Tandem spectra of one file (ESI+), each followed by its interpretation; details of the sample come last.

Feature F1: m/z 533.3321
(79.0548,16)(C6H7+) (81.0704,17)(C6H9+) (83.0860,62)(C6H11+) (93.0703,13)(C7H9+) (97.1015,65)(C7H13+) (104.1073,27) (107.0858,29)(C8H11+) (111.0806,39)(C7H11O+) (125.0961,100)(C8H13O+) (126.0995,11) (129.0910,25)(C7H13O2+) (135.0805,10)(C9H11O+) (139.0751,11)(C8H11O2+) (143.1066,23)(C8H15O2+) (153.0909,13)(C9H13O2+) (157.0858,16)(C8H13O3+) (171.1017,15)(C9H15O3+) (175.0965,44)(C8H15O4+) (184.0732,46)(C9H12O4+•) (189.1119,70)(C9H17O4+) (199.1322,11)(C11H19O3+) (213.1118,15)(C11H17O4+) (217.1428,30)(C11H21O4+) (227.1272,27)(C12H19O4+) (231.1215,13) (245.1377,32)(C12H21O5+) (345.2271,15)(C18H33O6+) (355.2109,30)(C19H31O6+) (359.2422,17)(C19H35O6+) (369.2270,19)(C20H33O6+) (373.2215,55)(C19H33O7+) (374.2254,14) (387.2375,39)(C20H35O7+) (388.2404,12) (497.3112,18)(C27H45O8+) (515.3222,19)(C27H47O9+)
Assignment: Level 4: C27H48O10 | [M+H]+. tR 4.5 min.

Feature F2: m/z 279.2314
(79.0548,19)(C6H7+) (81.0704,100)(C6H9+) (83.0860,16)(C6H11+) (85.1016,17) (91.0547,15)(C7H7+) (93.0703,36)(C7H9+) (95.0859,97)(C7H11+) (97.0651,12)(C6H9O+) (99.0444,17) (99.0819,16) (105.0713,18) (107.0858,37)(C8H11+) (109.0651,18)(C7H9O+) (109.1014,51)(C8H13+) (111.0807,13)(C7H11O+) (113.0963,21) (119.0857,20)(C9H11+) (121.1013,36)(C9H13+) (123.0805,11) (123.1184,25) (125.0599,13) (131.0872,15) (133.1011,24)(C10H13+) (135.1168,32)(C10H15+) (137.1325,15)(C10H17+) (145.1010,13)(C11H13+) (147.1168,22)(C11H15+) (149.1324,20)(C11H17+) (151.1116,11)(C10H15O+) (153.1272,13) (159.1166,19) (161.1325,12)(C12H17+) (173.1322,16) (175.1506,19) (261.1888,12) (261.2252,16)
Assignment: [M+H]+ of FA 18:3, C18H30O2; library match, given at the level the spectrum supports. tR 4.5 min.

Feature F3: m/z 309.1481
(91.0547,10)(C7H7+) (93.0704,7)(C7H9+) (105.0702,16)(C8H9+) (107.0494,46)(C7H7O+) (117.0701,7)(C9H9+) (119.0493,7)(C8H7O+) (129.0701,7)(C10H9+) (130.0414,7)(C9H6O+•) (131.0493,14)(C9H7O+) (131.0855,9)(C10H11+) (133.0648,53)(C9H9O+) (137.0596,64)(C8H9O2+) (138.0630,8) (147.0439,22)(C9H7O2+) (147.0803,19)(C10H11O+) (149.0596,8)(C9H9O2+) (157.0647,12)(C11H9O+) (157.1010,7)(C12H13+) (161.0596,37)(C10H9O2+) (162.0674,65)(C10H10O2+•) (163.0747,18)(C10H11O2+) (171.0803,10)(C12H11O+) (175.0752,9)(C11H11O2+) (185.0959,21)(C13H13O+) (187.0752,7)(C12H11O2+) (201.0907,7)(C13H13O2+) (207.0803,11)(C15H11O+) (213.0909,7)(C14H13O2+) (229.0856,21)(C14H13O3+) (235.0750,52)(C16H11O2+) (236.0790,11) (249.1270,14)(C18H17O+) (255.1012,19)(C16H15O3+) (267.1011,24)(C17H15O3+) (277.1219,21)(C19H17O2+) (309.1479,100)(C20H21O3+ precursor)
Assignment: Ion formula C20H21O3+; adduct and structure open. tR 4.5 min.

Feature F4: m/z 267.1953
(79.0548,55)(C6H7+) (81.0704,99)(C6H9+) (83.0860,32)(C6H11+) (91.0547,23)(C7H7+) (93.0703,69)(C7H9+) (95.0505,37) (95.0859,79)(C7H11+) (97.0651,31)(C6H9O+) (99.0444,27) (105.0702,38)(C8H9+) (107.0857,61)(C8H11+) (109.0651,33)(C7H9O+) (109.1015,50)(C8H13+) (111.0807,22)(C7H11O+) (119.0872,44) (121.1013,78)(C9H13+) (123.0806,29) (123.1169,43)(C9H15+) (124.0758,28) (127.1133,26) (133.1011,39)(C10H13+) (135.0805,21) (135.1167,38)(C10H15+) (145.1013,21)(C11H13+) (147.1167,49)(C11H15+) (149.1325,26)(C11H17+) (165.1272,40)(C11H17O+) (183.1380,24)(C11H19O2+) (203.1794,23)(C15H23+) (205.1950,25) (221.1899,53)(C15H25O+) (222.1894,48) (249.1846,100)(C16H25O2+) (250.1880,28) (251.2006,33) (267.1953,55)(C16H27O3+ precursor)
Assignment: Level 3: related to the [M+H]+ ion of b-Caryophyllene oxide, C=C1CCC2OC2(C)CCC2C1CC2(C)C, with +CH2O2 (+46.0055 Da). (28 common, 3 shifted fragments) That gives C16H26O3 ([M+H]+). The formula is firmer than the structure. tR 4.6 min.

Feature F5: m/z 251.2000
(79.0549,33)(C6H7+) (81.0704,100)(C6H9+) (83.0861,23)(C6H11+) (85.0653,31)(C5H9O+) (93.0704,69)(C7H9+) (95.0506,27) (95.0859,83)(C7H11+) (97.0652,24)(C6H9O+) (99.0445,21)(C5H7O2+) (99.0819,28) (105.0713,31) (107.0858,67)(C8H11+) (109.0664,30) (109.1015,60)(C8H13+) (111.0807,25)(C7H11O+) (119.0872,40) (121.1014,83)(C9H13+) (123.0807,28) (123.1170,37)(C9H15+) (125.0963,22)(C8H13O+) (131.0857,22)(C10H11+) (133.1013,48)(C10H13+) (135.0804,22)(C9H11O+) (135.1168,43)(C10H15+) (137.0960,26)(C9H13O+) (147.1166,32)(C11H15+) (149.0961,25)(C10H13O+) (149.1325,29)(C11H17+) (151.1116,28)(C10H15O+) (153.0910,21)(C9H13O2+) (159.1168,31) (175.1508,24) (206.1535,34) (217.1588,21)(C15H21O+) (235.1692,42)(C15H23O2+) (251.2006,47)(C16H27O2+ precursor)
Assignment: Ion formula C16H27O2+; adduct and structure open. May be an in-source fragment of F4. tR 4.6 min.

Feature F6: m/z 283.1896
(79.0547,28)(C6H7+) (81.0704,61)(C6H9+) (83.0861,27)(C6H11+) (85.0662,24) (93.0713,38) (95.0495,19)(C6H7O+) (95.0860,81)(C7H11+) (97.0663,27) (99.0444,21)(C5H7O2+) (99.0808,17)(C6H11O+) (101.0612,24) (107.0858,40)(C8H11+) (109.0650,18)(C7H9O+) (109.1015,44)(C8H13+) (111.0443,26)(C6H7O2+) (111.0806,19)(C7H11O+) (113.0599,54)(C6H9O2+) (119.0871,26) (121.1013,25)(C9H13+) (123.0822,16) (125.0964,17)(C8H13O+) (127.1119,19)(C8H15O+) (129.0562,19) (133.1014,18)(C10H13+) (135.0441,100)(C8H7O2+) (135.1167,63)(C10H15+) (147.1167,22)(C11H15+) (153.1273,59)(C10H17O+) (155.1066,16)(C9H15O2+) (171.1377,20)(C10H19O2+) (221.1897,30)(C15H25O+) (240.2318,76) (249.1845,42) (265.1837,24) (265.2200,16) (267.1957,32)
Assignment: Ion formula C16H27O4+; adduct and structure open. tR 4.6 min.

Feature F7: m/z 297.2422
(79.0547,8)(C6H7+) (81.0704,30)(C6H9+) (83.0496,5)(C5H7O+) (83.0861,14)(C6H11+) (93.0703,14)(C7H9+) (95.0859,30)(C7H11+) (97.0652,7)(C6H9O+) (97.1015,6)(C7H13+) (99.0808,7)(C6H11O+) (105.0702,8)(C8H9+) (107.0858,16)(C8H11+) (109.1014,18)(C8H13+) (111.0806,7)(C7H11O+) (113.0962,5)(C7H13O+) (119.0341,5) (119.0857,5)(C9H11+) (121.1013,18)(C9H13+) (123.0806,6) (123.1169,7)(C9H15+) (127.1118,15)(C8H15O+) (129.0546,9)(C6H9O3+) (133.0648,100)(C9H9O+) (133.1009,7)(C10H13+) (134.0682,12) (135.1166,12)(C10H15+) (137.1324,5)(C10H17+) (145.1010,14)(C11H13+) (147.1167,6)(C11H15+) (149.1325,7)(C11H17+) (159.1165,7)(C12H15+) (181.1584,5)(C12H21O+) (233.2260,5)(C17H29+) (243.2111,6)(C18H27+) (261.2211,7)(C18H29O+) (279.1955,5) (279.2314,16)(C18H31O2+)
Assignment: Ion formula C18H33O3+; adduct and structure open. tR 4.6 min.

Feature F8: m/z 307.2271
(81.0704,39)(C6H9+) (83.0860,50)(C6H11+) (93.0703,100)(C7H9+) (95.0496,26)(C6H7O+) (95.0860,59)(C7H11+) (97.0652,26)(C6H9O+) (99.0808,23)(C6H11O+) (105.0702,37)(C8H9+) (107.0858,75)(C8H11+) (109.0650,31)(C7H9O+) (109.1015,42)(C8H13+) (119.0857,52)(C9H11+) (121.1027,41) (123.0805,29) (125.0976,24) (127.1117,61)(C8H15O+) (133.1012,40)(C10H13+) (135.0805,93)(C9H11O+) (135.1167,26)(C10H15+) (145.1030,36) (147.1167,90)(C11H15+) (149.0962,27)(C10H13O+) (153.0909,81)(C9H13O2+) (159.1167,26)(C12H15+) (161.0962,24)(C11H13O+) (161.1326,34)(C12H17+) (167.1064,25)(C10H15O2+) (171.1191,25) (173.1325,25)(C13H17+) (189.1271,46)(C13H17O+) (191.1064,36)(C12H15O2+) (207.1380,54)(C13H19O2+) (289.1843,28) (289.2207,59) (291.1949,45)(C18H27O3+) (307.2313,24)
Assignment: Likely formula C19H30O3 ([M+H]+, ion C19H31O3+). tR 4.7 min.

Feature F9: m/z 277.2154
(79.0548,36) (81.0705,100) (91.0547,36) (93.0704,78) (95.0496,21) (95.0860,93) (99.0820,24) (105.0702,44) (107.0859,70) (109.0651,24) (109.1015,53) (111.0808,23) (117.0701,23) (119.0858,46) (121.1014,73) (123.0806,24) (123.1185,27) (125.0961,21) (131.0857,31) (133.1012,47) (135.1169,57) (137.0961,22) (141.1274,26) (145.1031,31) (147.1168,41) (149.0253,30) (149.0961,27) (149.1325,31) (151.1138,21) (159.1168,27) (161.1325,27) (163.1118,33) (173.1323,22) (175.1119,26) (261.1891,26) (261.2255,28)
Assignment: Unassigned. tR 4.7 min.

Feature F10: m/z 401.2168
(81.0704,11)(C6H9+) (83.0497,13)(C5H7O+) (83.0861,30)(C6H11+) (85.0654,6)(C5H9O+) (93.0703,13)(C7H9+) (95.0496,7)(C6H7O+) (95.0859,11)(C7H11+) (97.0653,7)(C6H9O+) (97.1015,23)(C7H13+) (99.0445,10)(C5H7O2+) (101.0601,38)(C5H9O2+) (105.0703,7)(C8H9+) (107.0870,15) (109.0651,7)(C7H9O+) (109.1014,12)(C8H13+) (111.0443,65)(C6H7O2+) (111.0807,17)(C7H11O+) (119.0871,9) (125.0962,29)(C8H13O+) (129.0547,75)(C6H9O3+) (130.0598,7) (133.1011,8)(C10H13+) (135.0804,7)(C9H11O+) (139.0752,6)(C8H11O2+) (147.0651,41)(C6H11O4+) (147.1186,6) (149.0960,6)(C10H13O+) (153.0911,6)(C9H13O2+) (157.0880,7) (175.0988,17) (183.1015,31)(C10H15O3+) (189.1120,22)(C9H17O4+) (201.1119,100)(C10H17O4+) (202.1152,13) (213.1151,12) (227.1309,13)
Assignment: Ion formula C20H33O8+; adduct and structure open. tR 4.8 min.

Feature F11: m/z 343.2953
(79.0548,2) (81.0704,6)(C6H9+) (83.0496,2) (83.0860,9)(C6H11+) (85.0289,9)(C4H5O2+) (85.0653,2) (93.0703,5)(C7H9+) (95.0859,10)(C7H11+) (97.0651,3) (97.1026,3) (105.0714,3) (107.0858,4)(C8H11+) (109.1014,6)(C8H13+) (111.0807,7)(C7H11O+) (119.0857,3) (121.1013,5)(C9H13+) (125.0962,4) (133.1011,3) (135.1167,4)(C10H15+) (139.0754,4) (139.1116,8)(C9H15O+) (143.0704,3) (145.1012,3) (147.1167,2) (149.0979,3) (153.1271,3) (157.0880,3) (163.0752,3) (175.0965,17) (183.1769,3) (189.1146,3) (198.1850,4)(C12H24NO+) (203.1065,13) (229.1201,4) (240.2318,100)(C15H30NO+) (241.2353,20)
Assignment: Ion formula C19H39N2O3+; adduct and structure open. tR 4.8 min.

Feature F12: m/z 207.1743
(79.0548,8)(C6H7+) (81.0704,36)(C6H9+) (83.0496,5)(C5H7O+) (83.0861,7)(C6H11+) (85.0653,12)(C5H9O+) (91.0547,14)(C7H7+) (93.0703,25)(C7H9+) (95.0859,38)(C7H11+) (97.0651,8)(C6H9O+) (99.0444,9) (99.0809,7)(C6H11O+) (105.0701,16)(C8H9+) (107.0858,31)(C8H11+) (109.0650,7)(C7H9O+) (109.1014,40)(C8H13+) (111.0806,7)(C7H11O+) (119.0856,29)(C9H11+) (121.1012,25)(C9H13+) (123.0805,9) (123.1169,25)(C9H15+) (125.0962,6)(C8H13O+) (133.1012,45)(C10H13+) (134.1045,5) (135.1168,16)(C10H15+) (137.0960,7)(C9H13O+) (147.1167,27)(C11H15+) (149.0961,9)(C10H13O+) (149.1324,16)(C11H17+) (151.1116,11)(C10H15O+) (161.1322,12)(C12H17+) (163.1479,19)(C12H19+) (173.1321,5)(C13H17+) (189.1636,100)(C14H21+) (190.1668,19) (191.1798,6) (207.1741,93)(C14H23O+ precursor)
Assignment: Ion formula C14H23O+; adduct and structure open. tR 4.8 min.

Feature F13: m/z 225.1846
(79.0548,11)(C6H7+) (81.0705,46)(C6H9+) (83.0861,33)(C6H11+) (85.0653,11)(C5H9O+) (91.0547,12)(C7H7+) (93.0703,29)(C7H9+) (95.0860,59)(C7H11+) (97.0652,17)(C6H9O+) (97.1016,46)(C7H13+) (99.0808,10)(C6H11O+) (105.0702,15)(C8H9+) (107.0858,39)(C8H11+) (109.1015,60)(C8H13+) (111.0807,14)(C7H11O+) (111.1171,18)(C8H15+) (119.0857,27)(C9H11+) (121.1013,26)(C9H13+) (123.0807,13) (123.1169,26)(C9H15+) (125.0977,20) (133.1012,47) (135.1168,32)(C10H15+) (137.0961,14)(C9H13O+) (147.1168,24)(C11H15+) (149.1325,20)(C11H17+) (151.1116,19)(C10H15O+) (153.1273,9)(C10H17O+) (161.1323,13)(C12H17+) (163.1479,16)(C12H19+) (165.1637,25)(C12H21+) (189.1636,100)(C14H21+) (190.1672,16) (191.1794,12) (207.1400,9) (207.1742,61)(C14H23O+) (208.1775,12)
Assignment: Ion formula C14H25O2+; adduct and structure open. tR 4.8 min.

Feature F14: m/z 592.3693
(79.0548,8)(C6H7+) (81.0704,7)(C6H9+) (83.0861,13)(C6H11+) (93.0703,5)(C7H9+) (97.1016,52)(C7H13+) (98.1049,4) (107.0858,18)(C8H11+) (109.1014,4)(C8H13+) (111.0808,4) (125.0962,89)(C8H13O+) (126.0995,8) (135.0804,9)(C9H11O+) (143.1066,12)(C8H15O2+) (153.0909,14)(C9H13O2+) (171.1014,22)(C9H15O3+) (189.1120,100)(C9H17O4+) (190.1154,10) (199.1327,4) (227.1276,95)(C12H19O4+) (228.1311,15) (245.1381,27)(C12H21O5+) (246.1415,5) (295.1903,3) (313.2002,3) (369.2267,48)(C20H33O6+) (370.2301,13) (387.2374,63)(C20H35O7+) (388.2409,17) (397.2216,13) (398.2258,4) (415.2322,35)(C21H35O8+) (416.2357,9) (539.3207,27)(C29H47O9+) (540.3245,11) (557.3318,25)(C29H49O10+) (558.3345,9)
Assignment: Likely formula C29H50O11 ([M+NH4]+, ion C29H54NO11+). tR 4.8 min.

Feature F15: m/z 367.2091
(79.0549,4)(C6H7+) (81.0704,6)(C6H9+) (83.0496,3)(C5H7O+) (83.0861,3)(C6H11+) (89.0602,9)(C4H9O2+) (93.0703,6)(C7H9+) (95.0496,3)(C6H7O+) (95.0859,9)(C7H11+) (97.0652,3)(C6H9O+) (97.1016,5)(C7H13+) (99.0456,4) (99.0819,3) (105.0701,4)(C8H9+) (107.0859,6)(C8H11+) (109.1027,4) (119.0871,4) (121.1013,31)(C9H13+) (122.1062,3) (123.0806,5) (125.0977,7) (133.0858,4)(C6H13O3+) (133.1012,4)(C10H13+) (135.0804,3)(C9H11O+) (135.1168,3)(C10H15+) (145.1012,3)(C11H13+) (147.1168,3)(C11H15+) (163.1121,3)(C11H15O+) (180.9895,5) (185.0514,3) (189.1147,3) (203.0618,26) (204.0686,4) (266.2473,6) (293.2104,4)(C18H29O3+) (351.2788,3) (367.2084,100)(C18H32NaO6+ precursor)
Assignment: Likely formula C18H32O6 ([M+Na]+, ion C18H32NaO6+). This ion alone may not settle the call. tR 4.8 min.

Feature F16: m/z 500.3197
(81.0705,63)(C6H9+) (83.0498,25)(C5H7O+) (83.0869,30) (85.0662,26) (89.0602,91)(C4H9O2+) (93.0704,57)(C7H9+) (95.0495,29)(C6H7O+) (95.0860,66)(C7H11+) (97.0651,29)(C6H9O+) (97.1027,27) (99.0445,35)(C5H7O2+) (105.0703,35)(C8H9+) (107.0858,61)(C8H11+) (109.0664,29) (109.1015,49)(C8H13+) (111.0808,38)(C7H11O+) (119.0858,44)(C9H11+) (121.1014,41)(C9H13+) (123.0822,36) (125.0962,76)(C8H13O+) (133.0861,43)(C6H13O3+) (133.1029,40) (135.0807,40)(C9H11O+) (139.0756,25)(C8H11O2+) (145.1012,35)(C11H13+) (147.1169,27)(C11H15+) (149.0961,45)(C10H13O+) (151.1118,50)(C10H15O+) (153.0931,30) (161.0960,28)(C11H13O+) (167.1066,57)(C10H15O2+) (183.1016,53)(C10H15O3+) (195.1015,100)(C11H15O3+) (277.1843,39) (295.1904,58)(C17H27O4+) (345.2035,44)
Assignment: Likely formula C26H42O8 ([M+NH4]+, ion C26H46NO8+). tR 4.9 min.

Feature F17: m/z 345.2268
(81.0704,14)(C6H9+) (83.0497,16)(C5H7O+) (83.0861,12)(C6H11+) (85.0653,4) (91.0547,6)(C7H7+) (93.0703,8)(C7H9+) (95.0860,10)(C7H11+) (97.0652,7)(C6H9O+) (97.1016,10)(C7H13+) (101.0601,84)(C5H9O2+) (102.0634,4) (105.0702,3) (107.0858,13)(C8H11+) (109.1015,7)(C8H13+) (111.0443,100)(C6H7O2+) (111.0806,7)(C7H11O+) (112.0477,7) (119.0857,4) (121.1013,11)(C9H13+) (123.1169,4) (125.0962,7)(C8H13O+) (129.0547,70)(C6H9O3+) (130.0580,6) (135.1168,6)(C10H15+) (139.1117,3) (147.0651,44)(C6H11O4+) (148.0685,4) (163.1480,43)(C12H19+) (164.1515,6) (181.1586,41)(C12H21O+) (182.1619,7) (199.1691,33)(C12H23O2+) (200.1724,6) (241.2354,7) (309.2054,9)(C18H29O4+) (327.2164,6)(C18H31O5+)
Assignment: Likely formula C18H32O6 ([M+H]+, ion C18H33O6+). tR 4.9 min.
Chance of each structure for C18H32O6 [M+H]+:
  O=C(O)CCCCCCCCCCCOC(=O)CCCCC(=O)O (in silico) 0.12
  not listed 0.88

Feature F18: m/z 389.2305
(79.0548,1) (81.0705,3) (83.0862,2) (85.0652,1) (91.0547,2) (93.0704,6)(C7H9+) (95.0496,2) (95.0859,4) (97.1015,1) (105.0701,1) (107.0859,3) (109.0652,2) (109.1016,3) (111.0807,2) (119.0859,2) (121.1012,2) (123.0806,1) (125.0963,2) (133.1010,2) (135.1166,1) (137.0960,1) (145.1008,2) (147.1170,1) (149.0233,46)(C8H5O3+) (149.0965,1) (159.1167,1) (167.0339,5)(C8H7O4+) (187.1117,100)(C13H15O+) (188.1151,17) (199.1118,3) (227.1437,1) (227.1793,2) (268.2636,1) (269.1900,7)(C19H25O+) (270.1936,2) (389.2303,8)(C23H33O5+ precursor)
Assignment: Likely formula C23H32O5 ([M+H]+, ion C23H33O5+). Likely class: Prenol lipids. tR 4.9 min.
Chance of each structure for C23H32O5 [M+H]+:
  CC(C)c1ccc2c(c1)C(=O)CC1C(C)(C(=O)OCC(O)CO)CCCC21C (in silico) 0.06
  CC(C)c1ccc2c(c1)C(=O)CC1C(C)(C(=O)OC(CO)CO)CCCC21C (in silico) 0.04
  not listed 0.90

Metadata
Source given for the study: environmental samples
MS platform: Q-Exactive
Preparation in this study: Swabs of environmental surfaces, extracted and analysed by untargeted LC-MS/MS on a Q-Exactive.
Sample metadata: material: environmental swab; setting: human habitat
Project: MS Human Habitat Group 2
